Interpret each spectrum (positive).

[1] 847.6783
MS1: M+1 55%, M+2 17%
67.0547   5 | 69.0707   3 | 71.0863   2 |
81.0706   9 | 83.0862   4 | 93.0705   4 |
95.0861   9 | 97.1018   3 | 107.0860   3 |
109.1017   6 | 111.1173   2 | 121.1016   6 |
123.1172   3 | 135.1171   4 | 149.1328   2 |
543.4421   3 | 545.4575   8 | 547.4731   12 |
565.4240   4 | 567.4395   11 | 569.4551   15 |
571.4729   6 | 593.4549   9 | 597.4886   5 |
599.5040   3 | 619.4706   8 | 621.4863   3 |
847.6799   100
Best ion formula, uncertain: C53H92NaO6+. Retention 17.7 min. CE 27.5.

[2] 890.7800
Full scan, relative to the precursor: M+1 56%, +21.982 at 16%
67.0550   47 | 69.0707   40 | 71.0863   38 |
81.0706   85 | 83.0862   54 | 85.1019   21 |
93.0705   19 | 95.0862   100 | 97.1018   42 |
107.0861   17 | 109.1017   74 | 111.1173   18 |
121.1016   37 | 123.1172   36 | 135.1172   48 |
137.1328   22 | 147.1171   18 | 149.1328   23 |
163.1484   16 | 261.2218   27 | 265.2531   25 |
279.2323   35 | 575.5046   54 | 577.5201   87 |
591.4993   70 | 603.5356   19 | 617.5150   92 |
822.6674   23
Best ion formula, uncertain: C55H104NO7+. Retention 17.7 min. CE 27.5.

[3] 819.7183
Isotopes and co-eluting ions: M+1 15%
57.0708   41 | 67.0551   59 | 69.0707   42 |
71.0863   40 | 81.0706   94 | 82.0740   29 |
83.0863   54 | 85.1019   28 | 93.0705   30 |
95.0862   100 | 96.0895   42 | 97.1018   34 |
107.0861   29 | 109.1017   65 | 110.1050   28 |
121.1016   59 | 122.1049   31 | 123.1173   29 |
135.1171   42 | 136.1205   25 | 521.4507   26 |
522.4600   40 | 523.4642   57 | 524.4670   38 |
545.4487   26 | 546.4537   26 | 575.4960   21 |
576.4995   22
Composition C50H95N2O6+; not identified further. This ion alone may not settle the call. Retention 17.7 min. CE 27.5.

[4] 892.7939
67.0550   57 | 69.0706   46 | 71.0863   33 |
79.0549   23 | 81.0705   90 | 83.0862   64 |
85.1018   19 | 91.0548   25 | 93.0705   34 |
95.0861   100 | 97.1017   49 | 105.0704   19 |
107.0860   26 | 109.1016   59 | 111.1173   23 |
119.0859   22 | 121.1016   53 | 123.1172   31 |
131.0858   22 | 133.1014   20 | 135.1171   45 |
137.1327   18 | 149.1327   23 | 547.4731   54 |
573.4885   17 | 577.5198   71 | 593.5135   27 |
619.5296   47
Best ion formula, uncertain: C55H106NO7+. Retention 17.8 min. CE 27.5.

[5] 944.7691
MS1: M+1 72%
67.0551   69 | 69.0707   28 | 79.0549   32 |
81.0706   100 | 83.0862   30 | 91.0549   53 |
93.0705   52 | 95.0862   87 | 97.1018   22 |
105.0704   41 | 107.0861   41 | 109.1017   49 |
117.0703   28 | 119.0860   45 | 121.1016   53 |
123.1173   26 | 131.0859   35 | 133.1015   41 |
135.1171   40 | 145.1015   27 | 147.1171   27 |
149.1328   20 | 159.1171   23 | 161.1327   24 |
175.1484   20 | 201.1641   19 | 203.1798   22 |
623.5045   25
C61H102NO6+; most likely C61H98O6 as [M+NH4]+. No structure assigned. Likely class: Glycerolipids. Retention 17.8 min. CE 27.5.

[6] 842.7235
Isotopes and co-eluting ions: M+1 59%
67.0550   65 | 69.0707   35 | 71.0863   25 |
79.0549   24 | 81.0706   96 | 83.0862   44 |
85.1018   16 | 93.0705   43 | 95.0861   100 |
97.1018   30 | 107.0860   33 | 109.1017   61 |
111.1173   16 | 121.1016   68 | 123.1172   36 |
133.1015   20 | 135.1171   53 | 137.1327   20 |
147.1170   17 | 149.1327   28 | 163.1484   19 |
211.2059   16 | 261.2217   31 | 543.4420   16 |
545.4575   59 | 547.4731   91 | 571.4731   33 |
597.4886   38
triacylglycerol; TG 50:5; C53H92O6; [M+NH4]+. Retention 17.8 min. CE 27.5.

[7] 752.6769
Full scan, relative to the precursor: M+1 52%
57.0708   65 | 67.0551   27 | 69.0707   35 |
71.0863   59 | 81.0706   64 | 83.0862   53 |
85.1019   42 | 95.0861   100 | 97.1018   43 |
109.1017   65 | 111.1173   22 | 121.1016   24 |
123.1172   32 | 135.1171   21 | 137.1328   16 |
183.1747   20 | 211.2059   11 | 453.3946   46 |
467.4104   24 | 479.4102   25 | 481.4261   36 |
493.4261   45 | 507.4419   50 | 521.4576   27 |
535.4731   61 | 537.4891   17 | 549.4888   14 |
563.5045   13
triacylglycerol; TG 43:1; C46H86O6; [M+NH4]+. Retention 17.8 min. CE 27.5.

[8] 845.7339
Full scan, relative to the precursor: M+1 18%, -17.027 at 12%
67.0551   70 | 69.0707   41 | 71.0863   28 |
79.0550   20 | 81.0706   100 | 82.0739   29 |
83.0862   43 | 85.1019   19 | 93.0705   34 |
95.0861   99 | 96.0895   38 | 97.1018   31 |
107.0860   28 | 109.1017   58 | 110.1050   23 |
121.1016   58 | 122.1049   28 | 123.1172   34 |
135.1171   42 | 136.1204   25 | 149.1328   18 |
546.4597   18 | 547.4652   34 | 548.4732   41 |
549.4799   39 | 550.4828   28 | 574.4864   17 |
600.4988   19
Composition C52H97N2O6+; not identified further. This ion alone may not settle the call. Retention 17.8 min. CE 27.5.

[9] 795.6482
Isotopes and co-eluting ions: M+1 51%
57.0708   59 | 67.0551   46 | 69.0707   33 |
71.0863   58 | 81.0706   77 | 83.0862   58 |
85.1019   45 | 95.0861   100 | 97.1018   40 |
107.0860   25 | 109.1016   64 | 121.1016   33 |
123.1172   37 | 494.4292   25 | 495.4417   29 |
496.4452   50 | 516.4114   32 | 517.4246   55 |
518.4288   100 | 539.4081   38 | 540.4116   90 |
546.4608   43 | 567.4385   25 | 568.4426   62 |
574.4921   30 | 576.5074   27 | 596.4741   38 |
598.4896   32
Best ion formula, uncertain: C49H88NaO6+. Retention 17.8 min. CE 27.5.

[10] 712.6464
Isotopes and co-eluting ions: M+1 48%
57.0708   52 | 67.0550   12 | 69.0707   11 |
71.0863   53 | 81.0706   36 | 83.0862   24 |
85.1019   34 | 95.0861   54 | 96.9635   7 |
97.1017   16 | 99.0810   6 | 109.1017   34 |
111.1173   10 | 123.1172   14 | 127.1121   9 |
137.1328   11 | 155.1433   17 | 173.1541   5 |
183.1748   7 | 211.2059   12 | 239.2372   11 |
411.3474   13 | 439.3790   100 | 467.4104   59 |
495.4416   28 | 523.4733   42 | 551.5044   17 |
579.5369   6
Level 3: TG 40:0 | C43H82O6 | [M+NH4]+. Retention 17.8 min. CE 27.5.

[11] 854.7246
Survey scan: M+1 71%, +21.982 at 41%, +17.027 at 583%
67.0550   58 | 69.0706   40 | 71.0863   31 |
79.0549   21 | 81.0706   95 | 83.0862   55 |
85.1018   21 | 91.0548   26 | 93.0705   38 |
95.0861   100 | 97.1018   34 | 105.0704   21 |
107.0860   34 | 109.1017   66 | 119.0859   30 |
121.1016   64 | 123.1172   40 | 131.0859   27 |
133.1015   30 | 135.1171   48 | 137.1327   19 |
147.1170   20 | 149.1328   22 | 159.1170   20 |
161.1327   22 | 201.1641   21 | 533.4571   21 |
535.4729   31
Best ion formula, uncertain: C54H96NO6+. Retention 17.8 min. CE 27.5.

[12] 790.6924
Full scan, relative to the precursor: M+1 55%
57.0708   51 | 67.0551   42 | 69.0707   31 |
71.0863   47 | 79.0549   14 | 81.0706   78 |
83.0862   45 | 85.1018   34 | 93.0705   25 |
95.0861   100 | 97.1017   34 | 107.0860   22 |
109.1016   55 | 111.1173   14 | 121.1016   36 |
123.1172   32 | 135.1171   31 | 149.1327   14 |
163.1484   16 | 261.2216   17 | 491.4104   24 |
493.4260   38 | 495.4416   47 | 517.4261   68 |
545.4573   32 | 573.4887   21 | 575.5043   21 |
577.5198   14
Level 3: TG 46:3 | C49H88O6 | [M+NH4]+. Retention 17.8 min. CE 27.5.

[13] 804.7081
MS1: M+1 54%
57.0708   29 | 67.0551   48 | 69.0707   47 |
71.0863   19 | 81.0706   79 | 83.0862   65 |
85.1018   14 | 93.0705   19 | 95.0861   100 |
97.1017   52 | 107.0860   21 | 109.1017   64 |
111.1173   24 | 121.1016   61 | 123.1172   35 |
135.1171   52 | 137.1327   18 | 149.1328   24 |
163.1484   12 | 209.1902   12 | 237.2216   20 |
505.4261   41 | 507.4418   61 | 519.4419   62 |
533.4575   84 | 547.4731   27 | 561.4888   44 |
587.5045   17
triacylglycerol; TG 47:3; C50H90O6; [M+NH4]+. Retention 17.8 min. CE 27.5.

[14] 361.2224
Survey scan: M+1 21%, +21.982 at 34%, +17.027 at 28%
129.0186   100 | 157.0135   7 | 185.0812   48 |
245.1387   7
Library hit: Tributyl citrate; C18H32O7; [M+H]+; CCCCOC(=O)CC(O)(CC(=O)OCCCC)C(=O)OCCCC. Belongs to Organic acids and derivatives / Carboxylic acids and derivatives. Retention 17.9 min. CE 27.5.

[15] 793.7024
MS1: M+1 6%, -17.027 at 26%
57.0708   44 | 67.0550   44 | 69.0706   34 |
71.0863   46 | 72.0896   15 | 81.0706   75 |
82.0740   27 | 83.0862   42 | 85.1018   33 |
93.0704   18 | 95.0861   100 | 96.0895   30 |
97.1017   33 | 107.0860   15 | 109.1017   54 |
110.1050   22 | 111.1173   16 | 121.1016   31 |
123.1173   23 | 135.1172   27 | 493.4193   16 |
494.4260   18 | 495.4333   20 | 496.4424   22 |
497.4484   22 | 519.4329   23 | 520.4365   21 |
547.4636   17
Composition C48H93N2O6+; not identified further. This ion alone may not settle the call. Retention 17.9 min. CE 27.5.

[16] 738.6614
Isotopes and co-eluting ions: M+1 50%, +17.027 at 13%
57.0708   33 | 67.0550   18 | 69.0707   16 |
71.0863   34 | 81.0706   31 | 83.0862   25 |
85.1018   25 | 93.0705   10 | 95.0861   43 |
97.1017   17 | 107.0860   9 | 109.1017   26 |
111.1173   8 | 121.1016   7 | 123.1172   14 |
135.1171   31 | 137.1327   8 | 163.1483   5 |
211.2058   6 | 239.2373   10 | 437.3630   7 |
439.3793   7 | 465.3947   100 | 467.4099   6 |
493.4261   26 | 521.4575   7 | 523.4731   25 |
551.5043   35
triacylglycerol; TG 42:1; C45H84O6; [M+NH4]+. Retention 17.9 min. CE 27.5.

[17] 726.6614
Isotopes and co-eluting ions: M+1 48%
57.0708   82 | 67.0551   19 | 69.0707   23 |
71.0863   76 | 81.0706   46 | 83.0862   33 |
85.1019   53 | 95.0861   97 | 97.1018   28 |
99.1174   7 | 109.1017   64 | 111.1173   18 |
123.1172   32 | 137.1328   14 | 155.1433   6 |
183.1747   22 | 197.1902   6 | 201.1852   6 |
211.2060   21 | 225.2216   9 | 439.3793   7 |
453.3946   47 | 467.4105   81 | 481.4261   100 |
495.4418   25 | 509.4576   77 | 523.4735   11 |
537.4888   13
Lipid: TG 41:0 (C44H84O6, [M+NH4]+). Retention 17.9 min. CE 27.5.

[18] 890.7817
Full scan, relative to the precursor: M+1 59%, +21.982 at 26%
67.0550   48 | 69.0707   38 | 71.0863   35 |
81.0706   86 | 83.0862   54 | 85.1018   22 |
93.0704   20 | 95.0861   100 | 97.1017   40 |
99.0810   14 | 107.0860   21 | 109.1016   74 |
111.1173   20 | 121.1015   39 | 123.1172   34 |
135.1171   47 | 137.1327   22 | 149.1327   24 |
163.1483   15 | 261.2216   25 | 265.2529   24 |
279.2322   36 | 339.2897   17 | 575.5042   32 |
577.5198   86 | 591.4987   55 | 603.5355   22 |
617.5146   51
Best ion formula, uncertain: C55H104NO7+. Retention 17.9 min. CE 27.5.

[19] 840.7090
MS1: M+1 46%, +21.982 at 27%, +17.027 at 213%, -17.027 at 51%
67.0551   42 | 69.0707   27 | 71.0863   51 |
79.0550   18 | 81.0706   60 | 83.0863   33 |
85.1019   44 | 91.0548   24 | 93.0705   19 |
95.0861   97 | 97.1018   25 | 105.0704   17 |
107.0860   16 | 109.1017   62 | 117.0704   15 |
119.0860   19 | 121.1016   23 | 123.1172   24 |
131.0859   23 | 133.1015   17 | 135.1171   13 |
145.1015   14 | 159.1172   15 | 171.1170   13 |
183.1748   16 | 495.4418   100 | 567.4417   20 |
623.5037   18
Lipid: TG 50:6 (C53H90O6, [M+NH4]+). Retention 18.0 min. CE 27.5.

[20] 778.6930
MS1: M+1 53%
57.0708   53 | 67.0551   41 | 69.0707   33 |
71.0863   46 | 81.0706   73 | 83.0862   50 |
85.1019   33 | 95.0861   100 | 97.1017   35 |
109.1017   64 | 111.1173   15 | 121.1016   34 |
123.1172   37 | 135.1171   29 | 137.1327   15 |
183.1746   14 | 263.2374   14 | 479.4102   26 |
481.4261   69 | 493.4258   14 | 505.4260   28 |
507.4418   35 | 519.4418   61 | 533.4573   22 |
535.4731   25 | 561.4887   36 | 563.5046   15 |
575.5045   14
[M+NH4]+ of TG 45:2, C48H88O6 (rule-based lipid annotation). Sum composition; the individual chains are not resolved. Retention 18.0 min. CE 27.5.

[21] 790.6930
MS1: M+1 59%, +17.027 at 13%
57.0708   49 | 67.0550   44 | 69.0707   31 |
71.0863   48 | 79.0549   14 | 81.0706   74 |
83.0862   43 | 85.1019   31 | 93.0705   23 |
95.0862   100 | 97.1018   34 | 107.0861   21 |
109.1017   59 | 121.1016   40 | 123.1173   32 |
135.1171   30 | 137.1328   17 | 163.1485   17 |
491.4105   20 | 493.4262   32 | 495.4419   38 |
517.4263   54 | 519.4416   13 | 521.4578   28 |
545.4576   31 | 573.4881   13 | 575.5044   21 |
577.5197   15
triacylglycerol; TG 46:3; C49H88O6; [M+NH4]+. Retention 18.0 min. CE 27.5.

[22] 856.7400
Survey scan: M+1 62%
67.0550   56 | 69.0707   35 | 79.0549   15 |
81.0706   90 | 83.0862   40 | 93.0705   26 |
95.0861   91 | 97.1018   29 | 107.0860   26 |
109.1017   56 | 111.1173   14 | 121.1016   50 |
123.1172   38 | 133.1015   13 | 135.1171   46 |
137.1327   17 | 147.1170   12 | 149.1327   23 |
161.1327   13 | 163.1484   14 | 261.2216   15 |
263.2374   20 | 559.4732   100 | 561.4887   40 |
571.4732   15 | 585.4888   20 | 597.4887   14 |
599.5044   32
triacylglycerol; TG 51:5; C54H94O6; [M+NH4]+. Retention 18.0 min. CE 27.5.

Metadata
Organism or sample type: Homo sapiens
Acquired on: Thermo Q Exactive Orbitrap
Study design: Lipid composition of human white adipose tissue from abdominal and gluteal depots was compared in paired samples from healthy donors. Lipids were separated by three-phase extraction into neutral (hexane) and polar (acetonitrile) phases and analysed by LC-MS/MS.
Material: adipose tissue
Clinical group: healthy
Extract: hexane phase (neutral lipids)
Sample: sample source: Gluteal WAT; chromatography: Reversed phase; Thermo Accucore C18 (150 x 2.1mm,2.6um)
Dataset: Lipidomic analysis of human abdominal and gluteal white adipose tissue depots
